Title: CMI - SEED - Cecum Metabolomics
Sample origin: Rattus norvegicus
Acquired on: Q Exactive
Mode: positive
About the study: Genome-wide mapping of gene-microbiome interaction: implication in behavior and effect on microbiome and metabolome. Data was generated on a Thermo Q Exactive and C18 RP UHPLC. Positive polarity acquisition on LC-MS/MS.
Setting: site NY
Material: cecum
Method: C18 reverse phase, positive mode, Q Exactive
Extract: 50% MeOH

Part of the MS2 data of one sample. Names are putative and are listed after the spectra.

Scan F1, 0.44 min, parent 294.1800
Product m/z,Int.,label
70.065,5,C4H8N+
84.044,8,C4H6NO+
84.081,100,C5H10N+
86.096,21,C5H12N+
110.071,16,C5H8N3+
113.988,5,
120.081,71,C8H10N+
128.107,9,C7H14NO+
129.102,37,C6H13N2O+
130.050,26,C5H8NO3+
130.086,8,C6H12NO2+
132.102,8,C6H14NO2+
136.076,9,C8H10NO+
147.076,30,C5H11N2O3+
147.112,20,C6H15N2O2+
161.071,7,C9H9N2O+
174.112,9,C8H16NO3+
230.138,5,
248.111,4,
258.132,6,
277.152,5,
294.182,20,C15H24N3O3+ (precursor)
Scan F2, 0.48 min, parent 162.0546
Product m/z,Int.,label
58.065,2,
60.081,4,
84.960,7,
85.028,1,C4H5O2+
99.026,1,
103.039,6,
106.065,2,C7H8N+
116.049,5,C8H6N+
120.081,4,
133.017,1,
134.060,12,C8H8NO+
139.982,1,
144.044,7,C9H6NO+
145.032,2,
162.055,100,C9H8NO2+ (precursor)
Scan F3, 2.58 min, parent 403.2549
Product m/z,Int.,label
70.065,16,C4H8N+
72.081,10,C4H10N+
74.060,9,C3H8NO+
84.081,5,C5H10N+
86.096,100,C5H12N+
129.102,5,C6H13N2O+
132.102,17,C6H14NO2+
142.123,20,C8H16NO+
143.118,5,C7H15N2O+
159.077,10,C6H11N2O3+
187.143,33,C9H19N2O2+
189.017,4,
189.123,18,C8H17N2O3+
215.139,27,C10H19N2O3+
230.933,5,
284.967,5,
290.170,8,C12H24N3O5+
Scan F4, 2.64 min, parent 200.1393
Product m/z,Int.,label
60.045,16,C2H6NO+
69.070,4,C5H9+
74.097,21,C4H12N+
86.096,100,C5H12N+
87.055,19,C3H7N2O+
96.081,4,C6H10N+
98.024,4,C4H4NO2+
100.075,5,C5H10NO+
128.107,11,C7H14NO+
141.102,11,C7H13N2O+
155.118,15,C8H15N2O+
173.128,35,C8H17N2O2+
Scan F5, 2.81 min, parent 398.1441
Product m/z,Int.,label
70.065,4,
84.081,3,
85.029,5,C4H5O2+
124.033,3,
129.102,4,
162.055,100,C9H8NO2+
190.049,28,C10H8NO3+
209.223,3,
236.091,30,C12H14NO4+
Scan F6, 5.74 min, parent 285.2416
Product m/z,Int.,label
51.054,3,
57.034,9,C3H5O+
57.070,35,C4H9+
67.054,5,C5H7+
69.070,9,C5H9+
71.086,21,C5H11+
81.070,17,C6H9+
83.085,5,C6H11+
85.101,8,C6H13+
95.085,17,C7H11+
97.101,6,C7H13+
109.101,6,C8H13+
202.949,4,
285.242,100,C17H33O3+ (precursor)
Scan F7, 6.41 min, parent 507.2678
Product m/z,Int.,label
55.073,4,
57.070,6,C4H9+
71.086,8,C5H11+
83.085,5,C6H11+
85.101,5,C6H13+
95.086,5,C7H11+
97.101,5,C7H13+
115.037,5,C3H8NaO3+
176.992,49,C3H7NaO5P+
195.003,100,C3H9NaO6P+
224.267,5,
236.828,5,
278.055,5,
313.273,63,C19H37O3+
314.275,6,
353.268,7,C21H37O4+
379.711,5,
415.226,7,
507.268,55,C22H45NaO9P+ (precursor)
Scan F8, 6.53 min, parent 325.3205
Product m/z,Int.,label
58.887,3,
67.055,3,
224.043,4,
267.702,4,
278.283,16,C19H36N+
282.278,9,C18H36NO+
295.310,100,C19H39N2+
296.314,17,
308.294,23,C20H38NO+
325.321,46,C20H41N2O+ (precursor)
Scan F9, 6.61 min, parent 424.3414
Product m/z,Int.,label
55.055,4,
60.081,12,C3H10N+
69.070,7,C5H9+
81.070,4,
83.086,4,
85.028,100,C4H5O2+
97.102,4,C7H13+
350.965,3,
424.340,45,C25H46NO4+ (precursor)
Scan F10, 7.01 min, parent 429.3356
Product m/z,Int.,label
57.070,46,C4H9+
69.070,31,C5H9+
71.086,49,C5H11+
81.070,30,C6H9+
95.085,43,C7H11+
107.085,41,C8H11+
109.101,36,C8H13+
121.064,32,C8H9O+
159.080,39,C11H11O+
173.096,46,C12H13O+
215.143,31,C15H19O+
247.169,15,C16H23O2+
253.194,22,C19H25+
261.148,32,C16H21O3+
271.204,26,C19H27O+
275.163,74,C17H23O3+
281.189,14,
285.222,14,C20H29O+
299.200,36,C20H27O2+
317.212,26,C20H29O3+
411.321,45,
429.336,100,C28H45O3+ (precursor)
Scan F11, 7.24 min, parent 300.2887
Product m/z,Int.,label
57.070,11,C4H9+
62.060,100,C2H8NO+
71.086,5,C5H11+
95.085,3,C7H11+
282.280,4,C18H36NO+
283.262,15,C18H35O2+
300.290,5,C18H38NO2+ (precursor)

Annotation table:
F1 (294.1800): Ion formula C15H24N3O3+; adduct and structure open.
F2 (162.0546): C9H8NO2+; most likely C9H7NO2 as [M+H]+. No structure assigned.
Structure candidates for C9H7NO2 [M+H]+, most likely first: 21% 3-hydroxy-1H-quinolin-2-one, O=c1[nH]c2ccccc2cc1O; 4% quinoline-2,6-diol, Oc1ccc2nc(O)ccc2c1; 3% 2,8-Quinolinediol, O=c1ccc2cccc(O)c2[nH]1; 72% other
F3 (403.2549): C18H35N4O6+; most likely C18H34N4O6 as [M+H]+. No structure assigned. Likely class: Polypeptides. (p = 0.97)
F4 (200.1393): Ion formula C9H18N3O2+; adduct and structure open. Likely class: Carboxylic acids and derivatives. (p = 0.95)
F5 (398.1441): Tentative composition C18H24NO9+. (p = 0.73)
F6 (285.2416): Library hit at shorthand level: MG 14:0 | C17H34O4 | [M+H-H2O]+.
F7 (507.2678): [M+Na]+ of LPG 16:0, C22H45O9P. (p = 0.90)
F8 (325.3205): Ion formula C20H41N2O+; adduct and structure open.
F9 (424.3414): Ion formula C25H46NO4+; adduct and structure open. (p = 1.00)
F10 (429.3356): Ion formula C28H45O3+; adduct and structure open.
F11 (300.2887): Palmitoylethanolamide, C18H37NO2, [M+H]+, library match (level 2). SMILES CCCCCCCCCCCCCCCC(=O)NCCO Chain isomers are possible.
